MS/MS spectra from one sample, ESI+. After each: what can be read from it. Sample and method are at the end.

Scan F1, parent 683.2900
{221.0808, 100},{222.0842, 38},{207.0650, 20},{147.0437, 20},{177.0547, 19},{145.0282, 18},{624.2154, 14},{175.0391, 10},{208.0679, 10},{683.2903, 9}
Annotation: Not annotated. Retention 158 s.

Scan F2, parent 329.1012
{191.0337, 100} <C10H7O4+ (loss of C8H10O2)>,{329.1017, 42} <precursor>,{311.0911, 31} <C18H15O5+ (loss of H2O)>,{133.0647, 23} <C9H9O+ (loss of C9H8O5)>,{107.0491, 10} <C7H7O+>,{179.0339, 10} <C9H7O4+ (loss of C9H10O2)>
Annotation: Ion C18H17O6+, likely [M+H]+ of C18H16O6; structure open. Confidence 0.98. Retention 171 s.

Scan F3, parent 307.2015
{182.1174, 100} <C10H16NO2+ (loss of C7H11NO)>,{122.0963, 58} <C8H12N+ (loss of C9H15NO3)>,{247.1803, 19} <C15H23N2O+ (loss of C2H4O2)>,{164.1069, 13} <C10H14NO+ (loss of C7H13NO2)>,{307.2016, 12} <precursor>,{126.0912, 8} <C7H12NO+ (loss of C10H15NO2)>,{83.0856, 7} <C6H11+>
Annotation: Ion formula probably C17H27N2O3+. Confidence 0.51. Retention 181 s.

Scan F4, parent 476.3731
{476.3732, 100} <precursor>,{458.3614, 25} <C29H48NO3+ (loss of H2O)>,{162.1276, 23} <C11H16N+>,{140.1073, 11} <C8H14NO+>,{440.3528, 7} <C29H46NO2+ (loss of 2 H2O)>,{89.0598, 7},{133.0855, 5},{95.0855, 4} <C7H11+>,{73.0286, 4} <C3H5O2+>,{124.1121, 4} <C8H14N+>
Annotation: Composition C29H50NO4+; not identified further. Likely class: Steroids and steroid derivatives. Confidence 0.98. Retention 188 s.

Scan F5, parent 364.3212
{364.3209, 100} <precursor>,{135.0803, 56} <C9H11O+>,{117.0699, 23} <C9H9+>,{228.2321, 23} <C14H30NO+ (loss of C9H12O)>,{230.2475, 5} <C14H32NO+ (loss of C9H10O)>,{93.0700, 4} <C7H9+>,{91.0545, 2} <C7H7+>,{119.0847, 2} <C9H11+>
Annotation: Ion C23H42NO2+, likely [M]+ of C23H42NO2; structure open. Likely class: Benzene and substituted derivatives. Confidence 0.83. Retention 189 s.

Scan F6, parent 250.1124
{182.0493, 100} <C6H8N5S+ (loss of C5H8)>,{250.1120, 48} <precursor>,{194.0493, 14} <C7H8N5S+ (loss of C4H8)>,{134.0459, 10} <C5H4N5+ (loss of C6H12S)>,{165.0228, 6} <C6H5N4S+ (loss of C5H11N)>
Annotation: Composition C11H16N5S+; not identified further. Likely class: Imidazopyrimidines. Confidence 0.99. Retention 194 s.

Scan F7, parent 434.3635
{434.3627, 100} <precursor>,{416.3510, 86} <C27H46NO2+ (loss of H2O)>,{144.0444, 30} <C9H6NO+>,{161.1325, 21} <C12H17+>,{398.3428, 20} <C27H44NO+ (loss of 2 H2O)>,{262.9999, 13},{370.0498, 9},{255.2103, 9},{166.0860, 7} <C9H12NO2+>,{126.1274, 6} <C8H16N+>
Annotation: Ion C27H48NO3+, likely [M+H]+ of C27H47NO3; structure open. Likely class: Steroids and steroid derivatives. Confidence 0.99. Retention 196 s.
Structure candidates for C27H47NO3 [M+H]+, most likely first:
  CC1CNC(C(C)C2C(O)CC3C4CCC5CC(O)CCC5(C)C4CCC32C)C(O)C1 (in silico) 0.06
  22,26-Epimino-5alpha-cholestan-3beta,16alpha-20-triol, CC1CCC(C(C)(O)C2C(O)CC3C4CCC5CC(O)CCC5(C)C4CCC32C)NC1 (in silico) 0.05
  CC1CNC(C(C)C2CCC3C4CC(O)C5CC(O)CCC5(C)C4CCC23C)C(O)C1 0.04
  other 0.85

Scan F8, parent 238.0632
{206.0367, 100} <C11H9ClNO+ (loss of CH4O)>,{170.0599, 73} <C11H8NO+ (loss of CH5ClO)>,{238.0628, 45} <precursor>,{165.0101, 44} <C9H6ClO+ (loss of C3H7NO)>,{142.0650, 36} <C10H8N+ (loss of C2H5ClO2)>,{178.0417, 27} <C10H9ClN+ (loss of C2H4O2)>,{137.0152, 26} <C8H6Cl+ (loss of C4H7NO2)>,{143.0728, 17} <C10H9N+•>,{202.0861, 9} <C12H12NO2+ (loss of HCl)>,{163.0308, 6} <C10H8Cl+ (loss of C2H5NO2)>
Annotation: Ion C12H13ClNO2+, likely [M+H]+ of C12H12ClNO2; structure open. Confidence 0.97. Retention 200 s.

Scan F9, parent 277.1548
{260.1281, 100} <C15H18NO3+ (loss of NH3)>,{140.0705, 61} <C7H10NO2+ (loss of C8H11NO)>,{277.1529, 22} <precursor>,{138.0912, 19} <C8H12NO+ (loss of C7H9NO2)>,{231.1487, 16} <C14H19N2O+ (loss of CH2O2)>,{232.1351, 14},{122.0601, 11} <C7H8NO+ (loss of C8H13NO2)>,{204.1015, 11} <C12H14NO2+ (loss of C3H7NO)>,{190.0857, 9} <C11H12NO2+ (loss of C4H9NO)>,{259.1440, 7} <C15H19N2O2+ (loss of H2O)>
Annotation: Composition C15H21N2O3+; not identified further. Confidence 0.99. Retention 204 s.

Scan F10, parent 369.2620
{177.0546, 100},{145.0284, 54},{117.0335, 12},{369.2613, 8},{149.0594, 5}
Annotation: No confident match or formula. Retention 206 s.

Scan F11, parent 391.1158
{391.1144, 100} <precursor>,{149.0233, 53} <C8H5O3+>,{355.2625, 12},{322.1553, 11},{323.1579, 8},{135.1171, 6},{167.0339, 5} <C8H7O4+>,{145.1005, 5} <C11H13+>,{309.2564, 5},{159.1163, 5} <C12H15+>
Annotation: Composition C21H20NaO6+; not identified further. Confidence 0.99. Retention 208 s.

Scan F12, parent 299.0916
{107.0491, 100} <C7H7O+ (loss of C10H8O4)>,{299.0912, 80} <precursor>,{193.0495, 45} <C10H9O4+ (loss of C7H6O)>
Annotation: Ion C17H15O5+, likely [M+H]+ of C17H14O5; structure open. Likely class: Benzopyrans. Confidence 1.00. Retention 208 s.

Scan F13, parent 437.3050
{235.1327, 100} <C14H19O3+>,{173.1324, 85} <C13H17+>,{191.1429, 77} <C13H19O+>,{201.1635, 74} <C15H21+>,{187.1480, 71} <C14H19+>,{131.0854, 67} <C10H11+>,{437.3043, 59} <precursor>,{107.0854, 53} <C8H11+>,{145.1010, 52} <C11H13+>,{163.1480, 51} <C12H19+>
Annotation: Composition C29H41O3+; not identified further. Confidence 1.00. Retention 210 s.

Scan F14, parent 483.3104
{235.1328, 100} <C14H19O3+>,{437.3040, 49} <C29H41O3+ (loss of CH2O2)>,{173.1322, 47} <C13H17+>,{191.1429, 46} <C13H19O+>,{131.0855, 29} <C10H11+>,{187.1481, 28} <C14H19+>,{163.1481, 28} <C12H19+>,{201.1635, 24} <C15H21+>,{107.0856, 19} <C8H11+>,{119.0856, 18} <C9H11+>
Annotation: Composition C30H43O5+; not identified further. Likely class: Prenol lipids. Confidence 0.99. Retention 211 s.

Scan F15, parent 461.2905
{443.2781, 100} <C27H39O5+ (loss of H2O)>,{425.2682, 70} <C27H37O4+ (loss of 2 H2O)>,{181.1219, 41} <C11H17O2+>,{109.0648, 36} <C7H9O+>,{161.0961, 35} <C11H13O+>,{407.2573, 29} <C27H35O3+ (loss of 3 H2O)>,{121.0648, 28} <C8H9O+>,{107.0855, 24} <C8H11+>,{131.0858, 16} <C10H11+>,{105.0698, 15} <C8H9+>
Annotation: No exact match. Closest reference: (2alpha,3beta,5alpha,8xi,14xi,25S)-2,3-Dihydroxyspirost-9(11)-en-12-one, CC1CCC2(OC1)OC1CC3C4=C(CC(=O)C3(C)C1C2C)C1(C)CC(O)C(O)CC1CC4 ([M+H]+ 445.2949), shifted by +15.9949 (+O). Ion C27H41O6+, neutral C27H40O6. The formula is firmer than the structure. Retention 213 s.

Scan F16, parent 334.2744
{334.2738, 100} <precursor>,{91.0542, 68} <C7H7+>,{242.2113, 26} <C14H28NO2+ (loss of C7H8)>,{119.0855, 6} <C9H11+>
Annotation: Ion C21H36NO2+, likely [M]+ of C21H36NO2; structure open. Likely class: Benzene and substituted derivatives. Confidence 0.92. Retention 215 s.
Structure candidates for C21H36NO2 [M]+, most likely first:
  C[N+](C)(CCCCCCCCCCCC(=O)O)Cc1ccccc1 (in silico) 0.19
  benzyl-(2-decoxy-2-oxoethyl)-dimethylazanium, CCCCCCCCCCOC(=O)C[N+](C)(C)Cc1ccccc1 0.05
  other 0.76

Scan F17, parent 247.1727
{247.1724, 100} <precursor>,{95.0854, 23} <C7H11+ (loss of C6H16O2S)>,{109.1011, 17} <C8H13+ (loss of C5H14O2S)>,{81.0700, 16} <C6H9+ (loss of C7H18O2S)>,{83.0856, 15} <C6H11+ (loss of C7H16O2S)>,{71.0494, 5} <C4H7O+ (loss of C9H20OS)>,{123.1166, 4},{97.1012, 3} <C7H13+ (loss of C6H14O2S)>,{85.0648, 2} <C5H9O+ (loss of C8H18OS)>,{165.1635, 2} <C12H21+ (loss of CH6O2S)>
Annotation: Ion C13H27O2S+; neutral C13H26O2S, RDBE 1; structure open. Retention 216 s.

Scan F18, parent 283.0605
{283.0599, 100} <precursor>,{253.0492, 26} <C15H9O4+ (loss of CH2O)>,{225.0546, 26} <C14H9O3+ (loss of C2H2O2)>,{197.0599, 3} <C13H9O2+ (loss of C3H2O3)>,{169.0644, 3} <C12H9O+ (loss of C4H2O4)>,{183.0444, 2} <C12H7O2+ (loss of C4H4O3)>,{119.0491, 2} <C8H7O+ (loss of C8H4O4)>,{141.0698, 2},{119.0858, 2},{253.0742, 2}
Annotation: Ion C16H11O5+, likely [M+H]+ of C16H10O5; structure open. Likely class: Isoflavonoids. Confidence 0.98. Retention 217 s.
Structure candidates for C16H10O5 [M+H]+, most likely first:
  Pseudobaptigenin, O=c1c(-c2ccc3c(c2)OCO3)coc2cc(O)ccc12 0.21
  Dehydromaackiain, Oc1ccc2c(c1)OCc1c-2oc2cc3c(cc12)OCO3 0.06
  other 0.73

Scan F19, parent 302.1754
{302.1750, 100} <precursor>,{86.0965, 41} <C5H12N+>,{123.0439, 38} <C7H7O2+ (loss of C11H17NO)>,{112.0756, 24} <C6H10NO+ (loss of C12H14O2)>,{131.0491, 19} <C9H7O+ (loss of C9H17NO2)>,{149.0597, 19} <C9H9O2+ (loss of C9H15NO)>,{180.1380, 15} <C11H18NO+ (loss of C7H6O2)>,{189.0910, 12} <C12H13O2+ (loss of C6H11NO)>,{171.0803, 9} <C12H11O+ (loss of C6H13NO2)>,{175.0750, 9} <C11H11O2+ (loss of C7H13NO)>
Annotation: Ion C18H24NO3+, likely [M+H]+ of C18H23NO3; structure open. Confidence 0.91. Retention 218 s.
Structure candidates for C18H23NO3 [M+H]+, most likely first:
  O=C(C=CC=CCCc1ccc(O)c(O)c1)N1CCCCC1 (in silico) 0.22
  other 0.78

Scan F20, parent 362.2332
{362.2328, 100} <precursor>,{123.0440, 92} <C7H7O2+>,{168.1382, 57} <C10H18NO+ (loss of C11H14O3)>,{95.0492, 33} <C6H7O+>,{344.2227, 32} <C21H30NO3+ (loss of H2O)>,{112.0757, 30} <C6H10NO+>,{177.0907, 26} <C11H13O2+ (loss of C10H19NO2)>,{163.0757, 21} <C10H11O2+ (loss of C11H21NO2)>,{131.0855, 20} <C10H11+>,{203.1066, 19} <C13H15O2+ (loss of C8H17NO2)>
Annotation: Ion C21H32NO4+, likely [M+H]+ of C21H31NO4; structure open. Confidence 0.80. Retention 218 s.

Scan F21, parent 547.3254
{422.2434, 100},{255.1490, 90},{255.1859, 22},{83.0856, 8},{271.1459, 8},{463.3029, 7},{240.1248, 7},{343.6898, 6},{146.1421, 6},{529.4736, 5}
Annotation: No confident match or formula. Retention 219 s.

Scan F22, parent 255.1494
{130.0650, 100} <C9H8N+ (loss of C7H11NO)>,{255.1490, 82} <precursor>,{185.1071, 39} <C12H13N2+ (loss of C4H6O)>,{199.1227, 39} <C13H15N2+ (loss of C3H4O)>,{138.0911, 12} <C8H12NO+ (loss of C8H7N)>,{118.0651, 6} <C8H8N+ (loss of C8H11NO)>,{110.0963, 5} <C7H12N+ (loss of C9H7NO)>,{95.0855, 5} <C7H11+ (loss of C9H8N2O)>
Annotation: Composition C16H19N2O+; not identified further. Likely class: Indoles and derivatives. Confidence 0.99. Retention 221 s.

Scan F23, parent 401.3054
{105.0698, 100} <C8H9+>,{383.2946, 88} <C26H39O2+ (loss of H2O)>,{401.3056, 83} <precursor>,{365.2834, 73} <C26H37O+ (loss of 2 H2O)>,{119.0491, 56},{95.0855, 48} <C7H11+>,{347.2727, 45} <C26H35+ (loss of 3 H2O)>,{145.1011, 37} <C11H13+>,{93.0698, 33} <C7H9+>,{239.1793, 27} <C18H23+ (loss of C8H18O3)>
Annotation: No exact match. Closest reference: Alfaxalone, CC(=O)C1CCC2C3CCC4CC(O)CCC4(C)C3C(=O)CC12C ([M+H]+ 333.2424), shifted by +68.0626 (+C5H8). So [M+H]+ of C26H40O3. The formula is firmer than the structure. Retention 221 s.

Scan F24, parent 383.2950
{383.2943, 100} <precursor>,{365.2839, 76} <C26H37O+ (loss of H2O)>,{347.2730, 48} <C26H35+ (loss of 2 H2O)>,{95.0855, 46} <C7H11+>,{251.1790, 46} <C19H23+ (loss of C7H16O2)>,{169.1010, 31} <C13H13+>,{239.1793, 28} <C18H23+ (loss of C8H16O2)>,{145.1010, 27} <C11H13+>,{197.1326, 24} <C15H17+ (loss of C11H22O2)>,{159.1166, 21} <C12H15+>
Annotation: Composition C26H39O2+; not identified further. Likely class: Steroids and steroid derivatives. Confidence 0.99. Co-elutes with F23, which gives this ion as a fragment: possibly formed in the source. Retention 221 s.

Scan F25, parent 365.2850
{365.2837, 100} <precursor>,{283.2056, 61} <C20H27O+ (loss of C6H10)>,{143.0854, 48} <C11H11+>,{169.1011, 40} <C13H13+ (loss of C13H24O)>,{145.1010, 29} <C11H13+>,{225.1637, 28} <C17H21+ (loss of C9H16O)>,{183.1169, 27} <C14H15+ (loss of C12H22O)>,{157.1009, 21} <C12H13+>,{251.1789, 19} <C19H23+ (loss of C7H14O)>,{195.1165, 17} <C15H15+ (loss of C11H22O)>
Annotation: Composition C26H37O+; not identified further. Confidence 0.99. May be an in-source fragment of F23. Retention 222 s.

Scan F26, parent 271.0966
{151.0389, 100} <C8H7O3+ (loss of C8H8O)>,{133.0647, 64} <C9H9O+ (loss of C7H6O3)>,{271.0965, 45} <precursor>,{107.0491, 21} <C7H7O+ (loss of C9H8O3)>,{121.0648, 19} <C8H9O+ (loss of C8H6O3)>,{169.0496, 17} <C8H9O4+ (loss of C8H6)>,{109.0286, 14} <C6H5O2+ (loss of C10H10O2)>,{139.0389, 9} <C7H7O3+ (loss of C9H8O)>,{105.0696, 7} <C8H9+ (loss of C8H6O4)>,{81.0699, 6} <C6H9+ (loss of C10H6O4)>
Annotation: Composition C16H15O4+; not identified further. Confidence 1.00. Retention 223 s.

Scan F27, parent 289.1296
{244.0955, 100} <C12H12N4O2+•>,{289.1295, 34} <precursor>,{151.0390, 19} <C8H7O3+ (loss of C6H10N4)>,{199.0739, 11} <C11H9N3O+•>,{133.0648, 8} <C9H9O+ (loss of C5H8N4O2)>,{187.0740, 6},{271.0963, 6}
Annotation: The ion is best explained as C14H17N4O3+. Retention 223 s.

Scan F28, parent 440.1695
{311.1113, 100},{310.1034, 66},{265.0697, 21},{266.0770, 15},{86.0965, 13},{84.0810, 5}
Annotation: No confident match or formula. Retention 224 s.

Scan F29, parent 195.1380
{81.0337, 100} <C5H5O+ (loss of C7H14O)>,{121.0648, 40} <C8H9O+ (loss of C4H10O)>,{195.1380, 35} <precursor>,{83.0493, 31} <C5H7O+ (loss of C7H12O)>,{79.0544, 30} <C6H7+ (loss of C6H12O2)>,{93.0700, 28} <C7H9+ (loss of C5H10O2)>,{91.0542, 24} <C7H7+ (loss of C5H12O2)>,{81.0701, 23} <C6H9+ (loss of C6H10O2)>,{131.0855, 19} <C10H11+ (loss of C2H8O2)>,{117.0699, 16} <C9H9+ (loss of C3H10O2)>
Annotation: Composition C12H19O2+; not identified further. Confidence 1.00. Retention 226 s.

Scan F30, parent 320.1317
{320.1313, 100} <precursor>,{235.0422, 69} <C12H11O3S+ (loss of C5H11N)>,{188.0466, 62} <C11H8O3+•>,{91.0542, 31} <C7H7+>,{187.0388, 30} <C11H7O3+ (loss of C6H15NS)>,{169.0317, 25} <C8H9O2S+ (loss of C9H13NO)>,{159.0439, 23} <C10H7O2+ (loss of C7H15NOS)>,{160.0519, 20} <C10H8O2+•>,{86.0965, 18} <C5H12N+>,{131.0490, 14} <C9H7O+ (loss of C8H15NO2S)>
Annotation: Ion C17H22NO3S+, likely [M+H]+ of C17H21NO3S; structure open. Confidence 0.95. Retention 227 s.

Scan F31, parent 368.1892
{132.0113, 100} <C4H6NO2S+>,{368.1889, 98} <precursor>,{308.1678, 67} <C17H26NO2S+ (loss of C2H4O2)>,{322.1834, 57} <C18H28NO2S+ (loss of CH2O2)>,{116.0706, 32} <C5H10NO2+>,{86.0060, 30} <C3H4NS+>,{79.0544, 18} <C6H7+>,{93.0699, 17} <C7H9+>,{91.0541, 14} <C7H7+>,{187.1481, 14} <C14H19+ (loss of C5H11NO4S)>
Annotation: Ion C19H30NO4S+, likely [M+H]+ of C19H29NO4S; structure open. Confidence 0.90. Retention 228 s.

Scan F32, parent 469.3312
{119.0855, 100} <C9H11+>,{187.1481, 94} <C14H19+>,{201.1636, 88} <C15H21+>,{205.1588, 80} <C14H21O+>,{145.1010, 80} <C11H13+>,{199.1479, 74} <C15H19+>,{107.0855, 71} <C8H11+>,{159.1170, 70} <C12H15+>,{121.1012, 67},{173.1323, 58} <C13H17+>
Annotation: Composition C30H45O4+; not identified further. Likely class: Prenol lipids. Confidence 1.00. Retention 228 s.

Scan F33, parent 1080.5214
{445.2951, 100} <C27H41O5+>,{607.3480, 39} <C33H51O10+>,{85.0286, 26} <C4H5O2+>,{427.2845, 21} <C27H39O4+>,{97.0285, 20} <C5H5O2+>,{73.0287, 14} <C3H5O2+>,{409.2733, 13} <C27H37O3+>,{331.2277, 13} <C21H31O3+>,{115.0392, 13} <C5H7O3+>,{145.0485, 12}
Annotation: Level 3: C50H78O24 | [M+NH4]+ | CC1CCC2(OC1)OC1CC3C4CCC5CC(OC6OC(CO)C(OC7OC(CO)C(O)C(OC8OCC(O)C(O)C8O)C7OC7OC(CO)C(O)C(O)C7O)C(O)C6O)C(O)CC5(C)C4=CC(=O)C3(C)C1C2C or isomer. Compound class: Lipids and lipid-like molecules / Steroids and steroid derivatives. Retention 228 s.

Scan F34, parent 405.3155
{405.3144, 100} <precursor>,{185.1323, 45} <C14H17+>,{187.1480, 36} <C14H19+>,{145.1010, 30} <C11H13+>,{95.0855, 29} <C7H11+>,{119.0851, 27} <C9H11+>,{121.1012, 24},{173.1320, 23} <C13H17+>,{107.0856, 23} <C8H11+>,{133.1010, 21}
Annotation: Composition C29H41O+; not identified further. Confidence 0.93. Retention 232 s.

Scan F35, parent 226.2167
{226.2165, 100} <precursor>,{196.2057, 18} <C13H26N+ (loss of CH2O)>,{208.2056, 14} <C14H26N+ (loss of H2O)>,{81.0700, 11} <C6H9+ (loss of C8H19NO)>,{83.0857, 10} <C6H11+ (loss of C8H17NO)>,{84.9599, 9},{95.0853, 9} <C7H11+ (loss of C7H17NO)>,{93.0700, 9} <C7H9+ (loss of C7H19NO)>,{162.0072, 8},{82.0653, 8} <C5H8N+ (loss of C9H20O)>
Annotation: Composition C14H28NO+; not identified further. Confidence 1.00. Retention 233 s.

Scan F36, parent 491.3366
{289.2161, 100} <C19H29O2+>,{161.1324, 60} <C12H17+>,{115.0754, 14} <C6H11O2+>,{253.1950, 12} <C19H25+>,{271.2051, 10} <C19H27O+>,{105.0698, 9} <C8H9+>,{97.0648, 7} <C6H9O+>,{147.1167, 6} <C11H15+>,{95.0855, 6} <C7H11+>,{145.1012, 5} <C11H13+>
Annotation: Ion formula probably C29H47O6+. Confidence 0.89. Retention 235 s.

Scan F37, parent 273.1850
{273.1850, 100} <precursor>,{217.1222, 37} <C14H17O2+ (loss of C4H8)>,{231.1379, 21} <C15H19O2+ (loss of C3H6)>,{203.1064, 20} <C13H15O2+ (loss of C5H10)>,{175.0750, 12} <C11H11O2+ (loss of C7H14)>,{157.0646, 8} <C11H9O+ (loss of C7H16O)>,{191.1064, 8} <C12H15O2+ (loss of C6H10)>,{213.1271, 8} <C15H17O+ (loss of C3H8O)>,{165.0910, 7} <C10H13O2+ (loss of C8H12)>,{93.0701, 6} <C7H9+ (loss of C11H16O2)>
Annotation: Composition C18H25O2+; not identified further. Confidence 0.98. Retention 235 s.
Structure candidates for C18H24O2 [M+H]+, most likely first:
  C=C(C)C1CCC2CC1c1c(O)cc(CCC)cc1O2 0.09
  C=C1CCC2C(=CCCC)C(=O)OC2C2C(=C)CCC12 0.07
  CCCc1cc(O)c2c(c1)OC(C)C1CCC(C)=CC21 0.04
  CC1CCC(C)C2=C1C(=O)C1=C(C2=O)C(C)CCC1C 0.03
  CCc1cc(O)c2c(c1)OC(C)(C)C1CCC(C)=CC21 0.03
  other 0.74

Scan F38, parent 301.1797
{231.1015, 100} <C14H15O3+ (loss of C5H10)>,{301.1802, 57} <precursor>,{283.1692, 46} <C19H23O2+ (loss of H2O)>,{241.1223, 32} <C16H17O2+ (loss of C3H8O)>,{273.1847, 32} <C18H25O2+ (loss of CO)>,{217.1223, 27} <C14H17O2+ (loss of C5H8O)>,{203.1065, 18} <C13H15O2+ (loss of C6H10O)>,{257.1534, 15} <C17H21O2+ (loss of C2H4O)>,{223.1114, 13} <C16H15O+ (loss of C3H10O2)>,{259.1332, 13} <C16H19O3+ (loss of C3H6)>
Annotation: Composition C19H25O3+; not identified further. Confidence 1.00. Retention 236 s.

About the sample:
Listed for the study as a whole: Homo sapiens, Solanum lycopersicum
Acquired on: Q Exactive
Preparation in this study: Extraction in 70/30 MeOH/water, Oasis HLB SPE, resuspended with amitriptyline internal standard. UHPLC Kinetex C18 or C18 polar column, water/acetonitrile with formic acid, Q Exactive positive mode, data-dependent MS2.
Sample metadata: extract: 70/30 methanol/water, SPE; group: mixture percent fecal 1_fecal 2_tomato_serum: 100_0_0_0; material: human fecal extract; method: C18 chromatography, positive mode, Q Exactive
Project: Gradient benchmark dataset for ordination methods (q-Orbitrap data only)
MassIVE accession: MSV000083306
